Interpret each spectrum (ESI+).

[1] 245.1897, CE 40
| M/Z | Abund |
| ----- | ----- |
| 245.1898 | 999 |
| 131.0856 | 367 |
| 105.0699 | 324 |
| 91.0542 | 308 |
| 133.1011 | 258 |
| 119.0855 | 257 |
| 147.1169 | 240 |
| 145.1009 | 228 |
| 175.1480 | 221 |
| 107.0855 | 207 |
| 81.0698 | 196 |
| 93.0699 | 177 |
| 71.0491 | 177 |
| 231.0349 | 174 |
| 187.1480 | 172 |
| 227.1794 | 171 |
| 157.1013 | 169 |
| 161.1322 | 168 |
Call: Composition C17H25O+; not identified further. (p = 1.00). Retention 551 s.
Peak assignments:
- 71.0491 C4H7O+
- 81.0698 C6H9+
- 91.0542 C7H7+
- 93.0699 C7H9+
- 105.0699 C8H9+
- 107.0855 C8H11+
- 119.0855 C9H11+
- 131.0856 C10H11+
- 133.1011 C10H13+
- 145.1009 C11H13+
- 147.1169 C11H15+ loss of C6H10O
- 157.1013 C12H13+ loss of C5H12O
- 161.1322 C12H17+ loss of C5H8O
- 175.1480 C13H19+ loss of C4H6O
- 187.1480 C14H19+ loss of C3H6O
- 227.1794 C17H23+ loss of H2O
- 245.1898 precursor

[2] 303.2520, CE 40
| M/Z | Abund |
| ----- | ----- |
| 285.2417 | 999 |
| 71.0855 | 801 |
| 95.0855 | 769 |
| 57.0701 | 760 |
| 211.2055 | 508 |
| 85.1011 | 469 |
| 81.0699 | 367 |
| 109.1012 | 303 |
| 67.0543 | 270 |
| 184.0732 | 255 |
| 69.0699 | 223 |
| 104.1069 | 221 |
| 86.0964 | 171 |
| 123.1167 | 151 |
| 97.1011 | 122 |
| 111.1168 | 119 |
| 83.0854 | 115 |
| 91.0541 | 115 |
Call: Lipid MG 14:0 (C17H34O4, [M+H]+), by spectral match. Class: monoacylglycerol. Retention 564 s.
Peak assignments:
- 57.0701 C4H9+
- 67.0543 C5H7+
- 69.0699 C5H9+
- 71.0855 C5H11+
- 81.0699 C6H9+
- 83.0854 C6H11+
- 85.1011 C6H13+
- 95.0855 C7H11+
- 97.1011 C7H13+
- 109.1012 C8H13+
- 111.1168 C8H15+
- 123.1167 C9H15+
- 211.2055 C14H27O+ loss of C3H8O3
- 285.2417 C17H33O3+ loss of H2O

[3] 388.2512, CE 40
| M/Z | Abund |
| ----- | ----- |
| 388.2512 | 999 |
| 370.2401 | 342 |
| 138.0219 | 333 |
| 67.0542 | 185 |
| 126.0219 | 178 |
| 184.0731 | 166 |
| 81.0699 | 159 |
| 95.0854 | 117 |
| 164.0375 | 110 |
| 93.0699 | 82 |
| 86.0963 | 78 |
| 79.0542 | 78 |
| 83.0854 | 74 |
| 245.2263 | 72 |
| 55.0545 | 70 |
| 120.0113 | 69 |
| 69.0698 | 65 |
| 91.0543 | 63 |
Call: Level 4: C20H37NO4S | [M+H]+. Retention 547 s.
Peak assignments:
- 55.0545 C4H7+
- 67.0542 C5H7+
- 69.0698 C5H9+
- 79.0542 C6H7+
- 81.0699 C6H9+
- 83.0854 C6H11+
- 86.0963 C5H12N+
- 91.0543 C7H7+
- 93.0699 C7H9+
- 95.0854 C7H11+
- 120.0113 C3H6NO2S+
- 126.0219 C2H8NO3S+
- 138.0219 C3H8NO3S+
- 164.0375 C5H10NO3S+
- 184.0731 C9H12O4+•
- 245.2263 C18H29+
- 370.2401 C20H36NO3S+ loss of H2O
- 388.2512 precursor

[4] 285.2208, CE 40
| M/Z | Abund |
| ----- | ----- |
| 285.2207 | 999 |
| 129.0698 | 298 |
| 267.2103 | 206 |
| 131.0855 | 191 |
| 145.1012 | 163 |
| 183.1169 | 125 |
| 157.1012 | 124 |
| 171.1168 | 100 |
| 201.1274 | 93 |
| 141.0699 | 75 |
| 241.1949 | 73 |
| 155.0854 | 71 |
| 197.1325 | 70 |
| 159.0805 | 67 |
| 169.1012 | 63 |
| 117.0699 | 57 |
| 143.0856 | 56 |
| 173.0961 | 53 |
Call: Composition C20H29O+; not identified further. (p = 1.00). Retention 541 s.
Peak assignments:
- 117.0699 C9H9+
- 129.0698 C10H9+
- 131.0855 C10H11+
- 141.0699 C11H9+
- 143.0856 C11H11+
- 145.1012 C11H13+
- 155.0854 C12H11+
- 157.1012 C12H13+
- 159.0805 C11H11O+
- 169.1012 C13H13+
- 171.1168 C13H15+
- 173.0961 C12H13O+
- 183.1169 C14H15+
- 197.1325 C15H17+ loss of C5H12O
- 201.1274 C14H17O+ loss of C6H12
- 241.1949 C18H25+ loss of C2H4O
- 267.2103 C20H27+ loss of H2O
- 285.2207 precursor

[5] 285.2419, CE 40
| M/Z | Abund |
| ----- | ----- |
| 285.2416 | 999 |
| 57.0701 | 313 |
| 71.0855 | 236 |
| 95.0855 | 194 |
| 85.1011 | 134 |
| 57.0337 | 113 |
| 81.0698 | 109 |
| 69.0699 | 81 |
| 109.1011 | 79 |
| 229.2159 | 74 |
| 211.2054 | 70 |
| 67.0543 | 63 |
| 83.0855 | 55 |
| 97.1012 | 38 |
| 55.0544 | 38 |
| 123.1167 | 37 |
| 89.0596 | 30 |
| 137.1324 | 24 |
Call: Composition C17H33O3+; not identified further. Class: Glycerolipids. (p = 1.00) May be an in-source fragment of scan 2. Retention 565 s.
Peak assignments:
- 55.0544 C4H7+
- 57.0337 C3H5O+
- 57.0701 C4H9+
- 67.0543 C5H7+
- 69.0699 C5H9+
- 71.0855 C5H11+
- 81.0698 C6H9+
- 83.0855 C6H11+
- 85.1011 C6H13+
- 95.0855 C7H11+
- 97.1012 C7H13+
- 109.1011 C8H13+
- 123.1167 C9H15+
- 137.1324 C10H17+
- 211.2054 C14H27O+ loss of C3H6O2
- 229.2159 C14H29O2+ loss of C3H4O
- 285.2416 precursor

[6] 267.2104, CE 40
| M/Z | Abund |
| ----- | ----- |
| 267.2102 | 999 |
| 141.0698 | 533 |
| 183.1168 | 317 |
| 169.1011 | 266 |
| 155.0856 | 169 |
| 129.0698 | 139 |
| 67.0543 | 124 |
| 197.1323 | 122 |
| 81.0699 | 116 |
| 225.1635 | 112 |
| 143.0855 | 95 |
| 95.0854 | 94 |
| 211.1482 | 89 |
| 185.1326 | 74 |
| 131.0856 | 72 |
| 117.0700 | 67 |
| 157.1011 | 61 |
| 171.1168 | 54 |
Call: Composition C20H27+; not identified further. (p = 0.98). Retention 540 s.
Peak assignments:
- 67.0543 C5H7+
- 81.0699 C6H9+
- 95.0854 C7H11+
- 117.0700 C9H9+
- 129.0698 C10H9+
- 131.0856 C10H11+
- 141.0698 C11H9+
- 143.0855 C11H11+
- 155.0856 C12H11+
- 157.1011 C12H13+
- 169.1011 C13H13+ loss of C7H14
- 171.1168 C13H15+ loss of C7H12
- 183.1168 C14H15+ loss of C6H12
- 185.1326 C14H17+ loss of C6H10
- 197.1323 C15H17+ loss of C5H10
- 211.1482 C16H19+ loss of C4H8
- 225.1635 C17H21+ loss of C3H6
- 267.2102 precursor

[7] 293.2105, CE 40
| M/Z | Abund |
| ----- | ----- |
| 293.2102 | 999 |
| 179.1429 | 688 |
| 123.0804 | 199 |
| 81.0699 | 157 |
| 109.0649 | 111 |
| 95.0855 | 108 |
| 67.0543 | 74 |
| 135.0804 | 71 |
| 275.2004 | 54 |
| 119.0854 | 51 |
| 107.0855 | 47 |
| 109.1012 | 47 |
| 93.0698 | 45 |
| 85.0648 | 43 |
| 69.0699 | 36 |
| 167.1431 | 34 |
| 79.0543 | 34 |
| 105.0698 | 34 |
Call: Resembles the [M+H-H2O]+ spectrum of FA 18:3;O (m/z 277.2162); the precursor differs by +O. Ion formula C18H29O3+. Treat the relationship as a lead only. Retention 543 s.
Peak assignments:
- 67.0543 C5H7+
- 69.0699 C5H9+
- 79.0543 C6H7+
- 81.0699 C6H9+
- 85.0648 C5H9O+
- 93.0698 C7H9+
- 95.0855 C7H11+
- 105.0698 C8H9+
- 107.0855 C8H11+
- 109.0649 C7H9O+
- 109.1012 C8H13+
- 119.0854 C9H11+
- 123.0804 C8H11O+
- 135.0804 C9H11O+
- 179.1429 C12H19O+
- 275.2004 C18H27O2+ loss of H2O
- 293.2102 precursor

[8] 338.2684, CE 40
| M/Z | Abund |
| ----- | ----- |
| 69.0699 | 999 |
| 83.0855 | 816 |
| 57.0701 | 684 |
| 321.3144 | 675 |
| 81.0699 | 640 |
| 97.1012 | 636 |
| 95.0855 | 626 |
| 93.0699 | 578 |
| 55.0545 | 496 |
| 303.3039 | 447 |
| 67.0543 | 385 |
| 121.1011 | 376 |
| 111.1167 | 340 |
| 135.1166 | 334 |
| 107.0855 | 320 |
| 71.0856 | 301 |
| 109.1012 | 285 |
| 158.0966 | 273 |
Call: Composition C20H36NO3+; not identified further. Another ion of the same compound would help confirm this. (p = 0.98). Retention 545 s.
Peak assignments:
- 55.0545 C4H7+
- 57.0701 C4H9+
- 67.0543 C5H7+
- 69.0699 C5H9+
- 71.0856 C5H11+
- 81.0699 C6H9+
- 83.0855 C6H11+
- 93.0699 C7H9+
- 95.0855 C7H11+
- 97.1012 C7H13+
- 107.0855 C8H11+
- 109.1012 C8H13+
- 111.1167 C8H15+
- 121.1011 C9H13+
- 135.1166 C10H15+
- 158.0966 C11H12N+

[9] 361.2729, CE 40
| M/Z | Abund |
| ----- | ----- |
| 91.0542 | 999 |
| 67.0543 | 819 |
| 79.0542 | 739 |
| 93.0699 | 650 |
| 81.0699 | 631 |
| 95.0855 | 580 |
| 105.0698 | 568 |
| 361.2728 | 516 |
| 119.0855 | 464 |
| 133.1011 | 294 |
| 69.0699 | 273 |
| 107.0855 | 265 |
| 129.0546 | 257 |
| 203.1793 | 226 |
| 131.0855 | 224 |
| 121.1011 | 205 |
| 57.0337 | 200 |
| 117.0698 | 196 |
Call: Composition C23H37O3+; not identified further. (p = 1.00). Retention 557 s.
Peak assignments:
- 57.0337 C3H5O+
- 67.0543 C5H7+
- 69.0699 C5H9+
- 79.0542 C6H7+
- 81.0699 C6H9+
- 91.0542 C7H7+
- 93.0699 C7H9+
- 95.0855 C7H11+
- 105.0698 C8H9+
- 107.0855 C8H11+
- 117.0698 C9H9+
- 119.0855 C9H11+
- 121.1011 C9H13+
- 129.0546 C6H9O3+
- 131.0855 C10H11+
- 133.1011 C10H13+
- 203.1793 C15H23+
- 361.2728 precursor

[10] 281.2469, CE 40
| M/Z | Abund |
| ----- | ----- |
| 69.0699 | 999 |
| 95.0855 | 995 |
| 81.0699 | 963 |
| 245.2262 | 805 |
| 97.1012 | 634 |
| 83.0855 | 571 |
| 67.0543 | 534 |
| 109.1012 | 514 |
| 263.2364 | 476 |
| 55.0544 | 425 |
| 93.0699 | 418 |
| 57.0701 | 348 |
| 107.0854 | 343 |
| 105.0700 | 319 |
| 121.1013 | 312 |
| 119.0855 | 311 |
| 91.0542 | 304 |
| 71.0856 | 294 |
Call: Composition C18H33O2+; not identified further. Class: Fatty Acyls. (p = 1.00). Retention 541 s.
Peak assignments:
- 55.0544 C4H7+
- 57.0701 C4H9+
- 67.0543 C5H7+
- 69.0699 C5H9+
- 71.0856 C5H11+
- 81.0699 C6H9+
- 83.0855 C6H11+
- 91.0542 C7H7+
- 93.0699 C7H9+
- 95.0855 C7H11+
- 97.1012 C7H13+
- 105.0700 C8H9+
- 107.0854 C8H11+
- 109.1012 C8H13+
- 119.0855 C9H11+
- 121.1013 C9H13+
- 245.2262 C18H29+ loss of 2 H2O
- 263.2364 C18H31O+ loss of H2O

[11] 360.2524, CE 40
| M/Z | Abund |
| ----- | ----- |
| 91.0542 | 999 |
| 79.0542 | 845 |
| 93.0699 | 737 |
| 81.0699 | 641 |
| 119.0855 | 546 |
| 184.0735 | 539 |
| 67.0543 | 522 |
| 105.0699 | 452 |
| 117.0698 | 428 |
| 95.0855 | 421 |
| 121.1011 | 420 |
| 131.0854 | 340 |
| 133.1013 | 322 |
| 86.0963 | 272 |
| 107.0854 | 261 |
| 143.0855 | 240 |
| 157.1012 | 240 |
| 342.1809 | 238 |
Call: Best formula C22H33NO3 as [M+H]+; not identified further. Retention 544 s.
Peak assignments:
- 67.0543 C5H7+
- 79.0542 C6H7+
- 81.0699 C6H9+
- 86.0963 C5H12N+
- 91.0542 C7H7+
- 93.0699 C7H9+
- 95.0855 C7H11+
- 105.0699 C8H9+
- 107.0854 C8H11+
- 117.0698 C9H9+
- 119.0855 C9H11+
- 121.1011 C9H13+
- 131.0854 C10H11+
- 133.1013 C10H13+
- 143.0855 C11H11+
- 157.1012 C12H13+

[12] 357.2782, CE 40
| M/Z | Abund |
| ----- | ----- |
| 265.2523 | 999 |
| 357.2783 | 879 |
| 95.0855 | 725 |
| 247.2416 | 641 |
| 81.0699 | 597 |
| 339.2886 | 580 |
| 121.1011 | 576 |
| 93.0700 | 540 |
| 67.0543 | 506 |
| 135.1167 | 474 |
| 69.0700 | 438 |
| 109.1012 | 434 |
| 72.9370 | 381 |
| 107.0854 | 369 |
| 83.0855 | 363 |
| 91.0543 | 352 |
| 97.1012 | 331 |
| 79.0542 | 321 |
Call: Composition C24H37O2+; not identified further. (p = 0.98). Retention 540 s.
Peak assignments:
- 67.0543 C5H7+
- 69.0700 C5H9+
- 79.0542 C6H7+
- 81.0699 C6H9+
- 83.0855 C6H11+
- 91.0543 C7H7+
- 93.0700 C7H9+
- 95.0855 C7H11+
- 97.1012 C7H13+
- 107.0854 C8H11+
- 109.1012 C8H13+
- 121.1011 C9H13+
- 135.1167 C10H15+
- 247.2416 C18H31+
- 265.2523 C18H33O+ loss of C6H4O
- 357.2783 precursor

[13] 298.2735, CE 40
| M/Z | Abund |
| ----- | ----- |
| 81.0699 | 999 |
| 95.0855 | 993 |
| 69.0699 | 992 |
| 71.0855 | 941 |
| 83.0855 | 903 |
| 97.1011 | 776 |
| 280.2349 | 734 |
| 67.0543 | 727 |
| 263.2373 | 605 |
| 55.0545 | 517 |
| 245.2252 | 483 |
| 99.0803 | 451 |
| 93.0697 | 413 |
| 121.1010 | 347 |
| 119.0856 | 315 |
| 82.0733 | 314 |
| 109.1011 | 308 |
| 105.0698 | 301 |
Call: Composition C18H36NO2+; not identified further. (p = 1.00). Retention 547 s.
Peak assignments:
- 55.0545 C4H7+
- 67.0543 C5H7+
- 69.0699 C5H9+
- 71.0855 C5H11+
- 81.0699 C6H9+
- 83.0855 C6H11+
- 93.0697 C7H9+
- 95.0855 C7H11+
- 97.1011 C7H13+
- 99.0803 C6H11O+
- 105.0698 C8H9+
- 109.1011 C8H13+
- 119.0856 C9H11+
- 121.1010 C9H13+
- 245.2252 C18H29+ loss of 2 H2O + NH3
- 263.2373 C18H31O+ loss of H2O + NH3

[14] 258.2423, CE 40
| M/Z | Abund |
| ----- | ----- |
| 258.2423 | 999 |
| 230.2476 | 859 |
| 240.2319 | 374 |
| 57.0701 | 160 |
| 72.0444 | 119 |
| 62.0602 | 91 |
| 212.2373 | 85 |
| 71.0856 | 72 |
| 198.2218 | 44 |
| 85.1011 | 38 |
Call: Likely formula C15H31NO2 ([M+H]+, ion C15H32NO2+). (p = 0.93). Retention 542 s.
Possible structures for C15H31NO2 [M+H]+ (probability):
- CCCCCCCCCCCCN(C=O)CCO (in silico), p=0.20
- none of these, p=0.80
Peak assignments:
- 57.0701 C4H9+
- 62.0602 C2H8NO+
- 71.0856 C5H11+
- 72.0444 C3H6NO+
- 85.1011 C6H13+
- 198.2218 C13H28N+ loss of C2H4O2
- 212.2373 C14H30N+ loss of CH2O2
- 230.2476 C14H32NO+ loss of CO
- 240.2319 C15H30NO+ loss of H2O
- 258.2423 precursor

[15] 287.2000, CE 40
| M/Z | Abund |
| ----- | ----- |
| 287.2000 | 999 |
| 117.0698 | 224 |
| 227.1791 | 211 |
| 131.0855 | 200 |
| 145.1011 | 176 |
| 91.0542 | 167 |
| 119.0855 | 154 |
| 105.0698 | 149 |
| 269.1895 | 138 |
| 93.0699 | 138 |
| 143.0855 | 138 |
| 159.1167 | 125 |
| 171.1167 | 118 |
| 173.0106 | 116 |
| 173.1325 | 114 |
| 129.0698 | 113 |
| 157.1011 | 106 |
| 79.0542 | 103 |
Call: Composition C19H27O2+; not identified further. (p = 1.00). Retention 544 s.
Peak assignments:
- 79.0542 C6H7+
- 91.0542 C7H7+
- 93.0699 C7H9+
- 105.0698 C8H9+
- 117.0698 C9H9+
- 119.0855 C9H11+
- 129.0698 C10H9+
- 131.0855 C10H11+
- 143.0855 C11H11+
- 145.1011 C11H13+
- 157.1011 C12H13+
- 159.1167 C12H15+
- 171.1167 C13H15+
- 173.1325 C13H17+
- 227.1791 C17H23+ loss of C2H4O2
- 269.1895 C19H25O+ loss of H2O
- 287.2000 precursor

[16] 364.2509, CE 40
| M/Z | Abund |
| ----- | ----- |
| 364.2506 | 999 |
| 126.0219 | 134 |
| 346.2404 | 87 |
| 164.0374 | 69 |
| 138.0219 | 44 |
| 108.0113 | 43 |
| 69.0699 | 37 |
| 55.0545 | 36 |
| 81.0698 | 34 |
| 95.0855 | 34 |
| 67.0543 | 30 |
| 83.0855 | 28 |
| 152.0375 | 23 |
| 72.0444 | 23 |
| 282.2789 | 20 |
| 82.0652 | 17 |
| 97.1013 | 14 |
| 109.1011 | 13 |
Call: Likely formula C18H37NO4S ([M+H]+, ion C18H38NO4S+). Class: Organic sulfonic acids and derivatives. (p = 0.84). Retention 556 s.
Possible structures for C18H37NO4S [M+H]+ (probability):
- CCCCCCCCCCCCCCC(=O)CNCCS(=O)(=O)O (in silico), p=0.21
- none of these, p=0.79
Peak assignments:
- 55.0545 C4H7+
- 67.0543 C5H7+
- 69.0699 C5H9+
- 72.0444 C3H6NO+
- 81.0698 C6H9+
- 82.0652 C5H8N+
- 83.0855 C6H11+
- 95.0855 C7H11+
- 97.1013 C7H13+
- 108.0113 C2H6NO2S+
- 109.1011 C8H13+
- 126.0219 C2H8NO3S+
- 138.0219 C3H8NO3S+
- 152.0375 C4H10NO3S+
- 164.0374 C5H10NO3S+
- 282.2789 C18H36NO+ loss of H2O3S
- 346.2404 C18H36NO3S+ loss of H2O
- 364.2506 precursor

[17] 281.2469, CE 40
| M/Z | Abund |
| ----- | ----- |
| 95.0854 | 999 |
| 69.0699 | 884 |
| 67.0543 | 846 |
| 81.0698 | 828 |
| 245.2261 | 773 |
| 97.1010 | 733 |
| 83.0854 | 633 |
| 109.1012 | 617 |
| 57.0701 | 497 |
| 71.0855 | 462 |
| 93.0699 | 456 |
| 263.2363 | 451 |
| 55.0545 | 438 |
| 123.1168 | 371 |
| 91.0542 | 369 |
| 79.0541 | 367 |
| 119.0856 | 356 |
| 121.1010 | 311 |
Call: Composition C18H33O2+; not identified further. Class: Fatty Acyls. (p = 1.00). Retention 562 s.
Peak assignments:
- 55.0545 C4H7+
- 57.0701 C4H9+
- 67.0543 C5H7+
- 69.0699 C5H9+
- 71.0855 C5H11+
- 79.0541 C6H7+
- 81.0698 C6H9+
- 83.0854 C6H11+
- 91.0542 C7H7+
- 93.0699 C7H9+
- 95.0854 C7H11+
- 97.1010 C7H13+
- 109.1012 C8H13+
- 119.0856 C9H11+
- 121.1010 C9H13+
- 123.1168 C9H15+
- 245.2261 C18H29+ loss of 2 H2O
- 263.2363 C18H31O+ loss of H2O

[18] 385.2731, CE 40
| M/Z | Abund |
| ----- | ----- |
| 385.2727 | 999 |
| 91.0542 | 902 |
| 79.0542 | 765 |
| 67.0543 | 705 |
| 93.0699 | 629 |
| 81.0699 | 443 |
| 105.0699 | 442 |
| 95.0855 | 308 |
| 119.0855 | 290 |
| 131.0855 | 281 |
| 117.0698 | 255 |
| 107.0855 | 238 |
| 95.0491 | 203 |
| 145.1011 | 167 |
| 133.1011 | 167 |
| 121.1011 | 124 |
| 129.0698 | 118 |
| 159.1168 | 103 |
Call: Composition C25H37O3+; not identified further. (p = 0.99). Retention 556 s.
Peak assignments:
- 67.0543 C5H7+
- 79.0542 C6H7+
- 81.0699 C6H9+
- 91.0542 C7H7+
- 93.0699 C7H9+
- 95.0491 C6H7O+
- 95.0855 C7H11+
- 105.0699 C8H9+
- 107.0855 C8H11+
- 117.0698 C9H9+
- 119.0855 C9H11+
- 121.1011 C9H13+
- 129.0698 C10H9+
- 131.0855 C10H11+
- 133.1011 C10H13+
- 145.1011 C11H13+
- 159.1168 C12H15+
- 385.2727 precursor

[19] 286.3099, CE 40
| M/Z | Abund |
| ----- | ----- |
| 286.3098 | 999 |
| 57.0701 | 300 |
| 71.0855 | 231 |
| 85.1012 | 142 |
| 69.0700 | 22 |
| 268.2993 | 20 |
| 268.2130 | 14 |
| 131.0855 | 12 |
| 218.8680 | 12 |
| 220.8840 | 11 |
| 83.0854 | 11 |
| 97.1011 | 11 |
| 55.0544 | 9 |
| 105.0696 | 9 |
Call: Composition C18H40NO+; not identified further. (p = 1.00). Retention 549 s.
Peak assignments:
- 57.0701 C4H9+
- 69.0700 C5H9+
- 71.0855 C5H11+
- 85.1012 C6H13+
- 268.2993 C18H38N+ loss of H2O
- 286.3098 precursor

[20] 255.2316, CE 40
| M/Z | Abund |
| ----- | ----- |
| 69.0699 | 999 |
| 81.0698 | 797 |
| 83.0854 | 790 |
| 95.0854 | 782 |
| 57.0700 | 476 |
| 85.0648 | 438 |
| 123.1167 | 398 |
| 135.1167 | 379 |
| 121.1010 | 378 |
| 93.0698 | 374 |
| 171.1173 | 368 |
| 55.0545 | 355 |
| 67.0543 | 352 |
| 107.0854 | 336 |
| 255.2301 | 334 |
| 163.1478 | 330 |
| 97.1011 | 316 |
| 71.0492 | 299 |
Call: Composition C16H31O2+; not identified further. (p = 1.00). Retention 555 s.
Peak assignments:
- 55.0545 C4H7+
- 57.0700 C4H9+
- 67.0543 C5H7+
- 69.0699 C5H9+
- 71.0492 C4H7O+
- 81.0698 C6H9+
- 83.0854 C6H11+
- 85.0648 C5H9O+
- 93.0698 C7H9+
- 95.0854 C7H11+
- 97.1011 C7H13+
- 107.0854 C8H11+
- 121.1010 C9H13+
- 123.1167 C9H15+
- 135.1167 C10H15+
- 255.2301 precursor

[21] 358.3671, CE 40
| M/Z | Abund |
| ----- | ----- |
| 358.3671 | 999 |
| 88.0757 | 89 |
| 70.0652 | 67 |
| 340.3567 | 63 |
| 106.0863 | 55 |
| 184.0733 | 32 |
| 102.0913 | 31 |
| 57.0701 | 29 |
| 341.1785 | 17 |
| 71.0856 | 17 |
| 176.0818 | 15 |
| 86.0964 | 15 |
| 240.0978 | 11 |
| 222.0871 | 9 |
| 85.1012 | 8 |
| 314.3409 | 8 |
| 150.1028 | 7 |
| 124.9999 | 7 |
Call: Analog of Lauryldiethanolamine (CCCCCCCCCCCCN(CCO)CCO); mass difference +84.0939, +C6H12. Ion C22H48NO2+, neutral C22H47NO2. Treat the relationship as a lead only. Retention 541 s.
Peak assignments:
- 57.0701 C4H9+
- 70.0652 C4H8N+
- 71.0856 C5H11+
- 85.1012 C6H13+
- 88.0757 C4H10NO+
- 102.0913 C5H12NO+
- 106.0863 C4H12NO2+
- 314.3409 C20H44NO+ loss of C2H4O
- 340.3567 C22H46NO+ loss of H2O
- 358.3671 precursor

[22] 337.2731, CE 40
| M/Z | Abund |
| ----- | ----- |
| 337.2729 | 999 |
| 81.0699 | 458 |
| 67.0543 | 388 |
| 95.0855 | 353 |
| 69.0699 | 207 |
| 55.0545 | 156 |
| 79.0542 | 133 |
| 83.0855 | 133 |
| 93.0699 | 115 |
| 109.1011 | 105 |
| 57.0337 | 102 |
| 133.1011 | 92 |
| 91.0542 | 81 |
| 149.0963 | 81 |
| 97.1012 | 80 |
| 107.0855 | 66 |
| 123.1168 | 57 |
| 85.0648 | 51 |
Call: Composition C21H37O3+; not identified further. (p = 1.00). Retention 560 s.
Peak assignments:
- 55.0545 C4H7+
- 57.0337 C3H5O+
- 67.0543 C5H7+
- 69.0699 C5H9+
- 79.0542 C6H7+
- 81.0699 C6H9+
- 83.0855 C6H11+
- 85.0648 C5H9O+
- 91.0542 C7H7+
- 93.0699 C7H9+
- 95.0855 C7H11+
- 97.1012 C7H13+
- 107.0855 C8H11+
- 109.1011 C8H13+
- 123.1168 C9H15+
- 133.1011 C10H13+
- 149.0963 C10H13O+
- 337.2729 precursor

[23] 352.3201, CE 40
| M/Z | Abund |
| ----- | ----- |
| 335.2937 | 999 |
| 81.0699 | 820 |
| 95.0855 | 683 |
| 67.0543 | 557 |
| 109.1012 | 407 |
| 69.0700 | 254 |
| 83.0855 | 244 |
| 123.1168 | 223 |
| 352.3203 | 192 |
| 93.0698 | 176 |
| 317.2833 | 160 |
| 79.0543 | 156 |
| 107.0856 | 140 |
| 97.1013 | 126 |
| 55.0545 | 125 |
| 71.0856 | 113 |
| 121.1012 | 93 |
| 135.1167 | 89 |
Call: Likely formula C22H38O2 ([M+NH4]+, ion C22H42NO2+). Class: Fatty Acyls. (p = 0.90). Retention 566 s.
Peak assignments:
- 55.0545 C4H7+
- 67.0543 C5H7+
- 69.0700 C5H9+
- 71.0856 C5H11+
- 79.0543 C6H7+
- 81.0699 C6H9+
- 83.0855 C6H11+
- 93.0698 C7H9+
- 95.0855 C7H11+
- 97.1013 C7H13+
- 107.0856 C8H11+
- 109.1012 C8H13+
- 121.1012 C9H13+
- 123.1168 C9H15+
- 135.1167 C10H15+
- 317.2833 C22H37O+ loss of H2O + NH3
- 335.2937 C22H39O2+ loss of NH3
- 352.3203 precursor

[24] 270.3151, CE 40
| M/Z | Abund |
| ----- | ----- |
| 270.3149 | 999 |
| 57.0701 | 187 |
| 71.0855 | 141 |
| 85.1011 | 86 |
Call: Composition C18H40N+; not identified further. (p = 1.00). Retention 545 s.
Peak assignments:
- 57.0701 C4H9+
- 71.0855 C5H11+
- 85.1011 C6H13+
- 270.3149 precursor

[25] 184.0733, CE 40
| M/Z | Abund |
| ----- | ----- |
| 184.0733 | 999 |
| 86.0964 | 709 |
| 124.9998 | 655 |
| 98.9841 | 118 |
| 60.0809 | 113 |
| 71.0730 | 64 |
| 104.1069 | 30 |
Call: Composition C5H15NO4P+; not identified further. (p = 1.00). Retention 555 s.
Peak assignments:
- 60.0809 C3H10N+
- 86.0964 C5H12N+ loss of H3PO4
- 98.9841 H4O4P+ loss of C5H11N
- 104.1069 C5H14NO+ loss of HPO3
- 124.9998 C2H6O4P+ loss of C3H9N
- 184.0733 precursor

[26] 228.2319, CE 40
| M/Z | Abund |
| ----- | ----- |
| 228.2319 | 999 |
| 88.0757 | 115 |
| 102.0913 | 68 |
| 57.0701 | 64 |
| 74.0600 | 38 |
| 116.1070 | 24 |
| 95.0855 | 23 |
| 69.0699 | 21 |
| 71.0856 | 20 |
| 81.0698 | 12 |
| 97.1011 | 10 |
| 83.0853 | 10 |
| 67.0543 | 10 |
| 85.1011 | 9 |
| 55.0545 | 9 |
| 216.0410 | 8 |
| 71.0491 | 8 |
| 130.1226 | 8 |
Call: [M+H]+ of C14H29NO: Tetradecanamide, CCCCCCCCCCCCCC(N)=O, or an isomer much like it. Class: Fatty Acyls. (p = 0.93). Retention 556 s.
Possible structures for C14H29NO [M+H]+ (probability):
- Tetradecanamide, CCCCCCCCCCCCCC(N)=O, p=0.93
- none of these, p=0.07
Peak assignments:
- 55.0545 C4H7+
- 57.0701 C4H9+
- 67.0543 C5H7+
- 69.0699 C5H9+
- 71.0491 C4H7O+
- 71.0856 C5H11+
- 74.0600 C3H8NO+
- 81.0698 C6H9+
- 83.0853 C6H11+
- 85.1011 C6H13+
- 88.0757 C4H10NO+
- 95.0855 C7H11+
- 97.1011 C7H13+
- 102.0913 C5H12NO+
- 116.1070 C6H14NO+
- 130.1226 C7H16NO+ loss of C7H14
- 228.2319 precursor

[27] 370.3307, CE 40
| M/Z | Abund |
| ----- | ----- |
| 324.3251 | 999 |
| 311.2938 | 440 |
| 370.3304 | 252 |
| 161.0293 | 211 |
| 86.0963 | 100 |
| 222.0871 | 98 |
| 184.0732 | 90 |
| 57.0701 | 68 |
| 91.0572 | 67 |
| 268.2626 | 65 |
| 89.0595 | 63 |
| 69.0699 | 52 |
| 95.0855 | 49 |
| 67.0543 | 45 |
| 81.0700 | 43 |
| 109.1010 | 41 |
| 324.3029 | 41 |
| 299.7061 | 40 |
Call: Composition C22H44NO3+; not identified further. (p = 0.97). Retention 565 s.
Peak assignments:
- 57.0701 C4H9+
- 67.0543 C5H7+
- 69.0699 C5H9+
- 81.0700 C6H9+
- 86.0963 C5H12N+
- 95.0855 C7H11+
- 109.1010 C8H13+
- 268.2626 C17H34NO+
- 311.2938 C20H39O2+ loss of C2H5NO
- 324.3251 C21H42NO+ loss of CH2O2
- 370.3304 precursor

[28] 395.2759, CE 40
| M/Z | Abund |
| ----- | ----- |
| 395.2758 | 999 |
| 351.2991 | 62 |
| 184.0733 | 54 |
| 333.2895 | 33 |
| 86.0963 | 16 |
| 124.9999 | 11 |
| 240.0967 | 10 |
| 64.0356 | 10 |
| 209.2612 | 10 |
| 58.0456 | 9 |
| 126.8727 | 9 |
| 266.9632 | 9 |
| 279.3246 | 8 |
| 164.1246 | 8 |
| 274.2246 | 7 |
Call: Unknown. Retention 543 s.

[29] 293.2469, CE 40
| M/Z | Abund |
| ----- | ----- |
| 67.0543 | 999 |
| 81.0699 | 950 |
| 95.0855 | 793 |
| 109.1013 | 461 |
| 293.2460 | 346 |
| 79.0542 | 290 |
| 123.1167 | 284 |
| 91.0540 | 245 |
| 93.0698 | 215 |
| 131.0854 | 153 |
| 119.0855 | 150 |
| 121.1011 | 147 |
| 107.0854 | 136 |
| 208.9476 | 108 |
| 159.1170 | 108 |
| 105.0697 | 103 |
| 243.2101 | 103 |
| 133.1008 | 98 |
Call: Composition C19H33O2+; not identified further. (p = 1.00). Retention 556 s.
Peak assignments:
- 67.0543 C5H7+
- 79.0542 C6H7+
- 81.0699 C6H9+
- 91.0540 C7H7+
- 93.0698 C7H9+
- 95.0855 C7H11+
- 105.0697 C8H9+
- 107.0854 C8H11+
- 109.1013 C8H13+
- 119.0855 C9H11+
- 121.1011 C9H13+
- 123.1167 C9H15+
- 131.0854 C10H11+
- 133.1008 C10H13+
- 159.1170 C12H15+
- 243.2101 C18H27+ loss of CH6O2
- 293.2460 precursor

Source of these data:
Organism or sample type: Homo sapiens
Mass spectrometer: Thermo Q Exactive HF-X Orbitrap
Sample: material: monocytes (cultured cells); treatment: beta-glucan; method: reversed phase C18, positive mode; chromatography: Reversed phase; ACQUITY UPLC BEH C18 (100 x 2.1mm,1.7um); sample source: Cultured cells
Dataset: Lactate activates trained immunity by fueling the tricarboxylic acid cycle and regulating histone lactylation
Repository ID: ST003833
